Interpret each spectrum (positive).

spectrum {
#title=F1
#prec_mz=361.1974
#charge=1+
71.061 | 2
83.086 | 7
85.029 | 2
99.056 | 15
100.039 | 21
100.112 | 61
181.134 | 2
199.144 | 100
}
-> Likely formula C16H28N2O7 ([M+H]+, ion C16H29N2O7+). Retention time: 285 s. Collision energy 30.
Fragment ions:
- 83.086 C6H11+
- 99.056 C4H7N2O+
- 100.039 C4H6NO2+
- 100.112 C6H14N+
- 199.144 C10H19N2O2+

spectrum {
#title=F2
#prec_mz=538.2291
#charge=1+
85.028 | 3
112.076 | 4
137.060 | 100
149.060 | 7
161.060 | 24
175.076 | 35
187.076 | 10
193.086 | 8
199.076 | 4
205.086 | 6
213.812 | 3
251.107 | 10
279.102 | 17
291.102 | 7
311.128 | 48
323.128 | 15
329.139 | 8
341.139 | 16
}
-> Putatively Dehydrodiconiferyl alcohol 4-O-beta-D-glucopyranoside (C26H32O11, [M+NH4]+): COc1cc(C2Oc3c(OC)cc(C=CCO)cc3C2CO)ccc1OC1OC(CO)C(O)C(O)C1O Stereochemistry is not determined. Retention time: 286 s. Collision energy 30.
Fragment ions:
- 85.028 C4H5O2+
- 137.060 C8H9O2+
- 149.060 C9H9O2+
- 161.060 C10H9O2+
- 175.076 C11H11O2+
- 187.076 C12H11O2+
- 193.086 C11H13O3+
- 199.076 C13H11O2+
- 205.086 C12H13O3+
- 251.107 C17H15O2+
- 279.102 C18H15O3+
- 291.102 C19H15O3+
- 311.128 C19H19O4+
- 329.139 C19H21O5+
- 341.139 C20H21O5+

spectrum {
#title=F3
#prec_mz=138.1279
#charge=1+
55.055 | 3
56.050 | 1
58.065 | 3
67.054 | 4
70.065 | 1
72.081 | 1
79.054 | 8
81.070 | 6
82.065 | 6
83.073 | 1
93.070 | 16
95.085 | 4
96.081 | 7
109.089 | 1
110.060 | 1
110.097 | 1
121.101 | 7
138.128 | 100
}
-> Composition C9H16N+; not identified further. Retention time: 285 s. Collision energy 30.
Fragment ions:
- 55.055 C4H7+ (loss of C5H9N)
- 56.050 C3H6N+ (loss of C6H10)
- 58.065 C3H8N+ (loss of C6H8)
- 67.054 C5H7+ (loss of C4H9N)
- 70.065 C4H8N+ (loss of C5H8)
- 72.081 C4H10N+ (loss of C5H6)
- 79.054 C6H7+ (loss of C3H9N)
- 81.070 C6H9+ (loss of C3H7N)
- 82.065 C5H8N+ (loss of C4H8)
- 93.070 C7H9+ (loss of C2H7N)
- 95.085 C7H11+ (loss of C2H5N)
- 96.081 C6H10N+ (loss of C3H6)
- 110.097 C7H12N+ (loss of C2H4)
- 121.101 C9H13+ (loss of NH3)
- 138.128 precursor

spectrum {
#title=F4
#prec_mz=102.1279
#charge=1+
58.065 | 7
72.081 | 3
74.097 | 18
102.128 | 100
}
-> Likely formula C6H15N ([M+H]+, ion C6H16N+). Likely class: Organonitrogen compounds. Retention time: 285 s. Collision energy 30.
Candidates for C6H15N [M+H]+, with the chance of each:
- Triethylamine, CCN(CC)CC 0.45
- something else 0.55
Fragment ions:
- 58.065 C3H8N+ (loss of C3H8)
- 72.081 C4H10N+ (loss of C2H6)
- 74.097 C4H12N+ (loss of C2H4)
- 102.128 precursor

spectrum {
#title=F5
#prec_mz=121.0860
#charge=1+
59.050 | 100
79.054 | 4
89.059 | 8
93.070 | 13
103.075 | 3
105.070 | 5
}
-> Composition C5H13O3+; not identified further. Likely class: Organooxygen compounds. Retention time: 285 s. Collision energy 30.
Fragment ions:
- 59.050 C3H7O+ (loss of C2H6O2)
- 89.059 C4H9O2+ (loss of CH4O)

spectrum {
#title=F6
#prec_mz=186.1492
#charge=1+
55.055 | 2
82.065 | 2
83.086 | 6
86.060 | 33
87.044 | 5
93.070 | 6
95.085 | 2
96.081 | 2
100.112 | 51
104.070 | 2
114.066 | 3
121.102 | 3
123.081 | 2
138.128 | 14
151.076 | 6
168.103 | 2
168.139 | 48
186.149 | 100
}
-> Composition C10H20NO2+; not identified further. Retention time: 285 s. Collision energy 30.
Fragment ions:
- 83.086 C6H11+
- 86.060 C4H8NO+
- 87.044 C4H7O2+ (loss of C6H13N)
- 93.070 C7H9+ (loss of C3H11NO2)
- 100.112 C6H14N+ (loss of C4H6O2)
- 121.102 C9H13+ (loss of CH7NO2)
- 123.081 C8H11O+ (loss of C2H9NO)
- 138.128 C9H16N+ (loss of CH4O2)
- 168.139 C10H18NO+ (loss of H2O)
- 186.149 precursor

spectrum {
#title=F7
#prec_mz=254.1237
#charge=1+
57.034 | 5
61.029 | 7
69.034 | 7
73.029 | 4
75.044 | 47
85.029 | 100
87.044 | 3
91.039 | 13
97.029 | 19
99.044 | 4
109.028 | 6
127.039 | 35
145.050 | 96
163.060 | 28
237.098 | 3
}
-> Likely formula C9H16O7 ([M+NH4]+, ion C9H20NO7+). Retention time: 286 s. Collision energy 30.
Candidates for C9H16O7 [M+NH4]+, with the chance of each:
- CC(=O)COC1OC(CO)C(O)C(O)C1O 0.14
- 2-(hydroxymethyl)-6-(oxiran-2-ylmethoxy)oxane-3,4,5-triol, OCC1OC(OCC2CO2)C(O)C(O)C1O 0.08
- COC1COC2C(O1)OC(CO)C(O)C2O 0.03
- something else 0.75
Fragment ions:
- 57.034 C3H5O+
- 61.029 C2H5O2+
- 69.034 C4H5O+
- 75.044 C3H7O2+
- 85.029 C4H5O2+
- 91.039 C3H7O3+
- 97.029 C5H5O2+
- 109.028 C6H5O2+
- 127.039 C6H7O3+
- 145.050 C6H9O4+
- 163.060 C6H11O5+ (loss of C3H9NO2)

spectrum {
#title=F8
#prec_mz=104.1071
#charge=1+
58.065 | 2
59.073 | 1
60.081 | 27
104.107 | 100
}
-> Choline, C[N+](C)(C)CCO; C5H14NO, [M]+. No standard was run. Retention time: 285 s. Collision energy 30.
Candidates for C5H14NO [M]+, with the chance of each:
- Choline, C[N+](C)(C)CCO 0.93
- something else 0.07
Fragment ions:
- 58.065 C3H8N+ dimethyliminium
- 60.081 C3H10N+ protonated trimethylamine
- 104.107 precursor

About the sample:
Source: Arabidopsis thaliana
MS platform: Thermo Q Exactive HF hybrid Orbitrap
Material: plant tissue
Method: HILIC amide, positive mode
Data set: Arabidopsis Nit1 knockout metabolomics
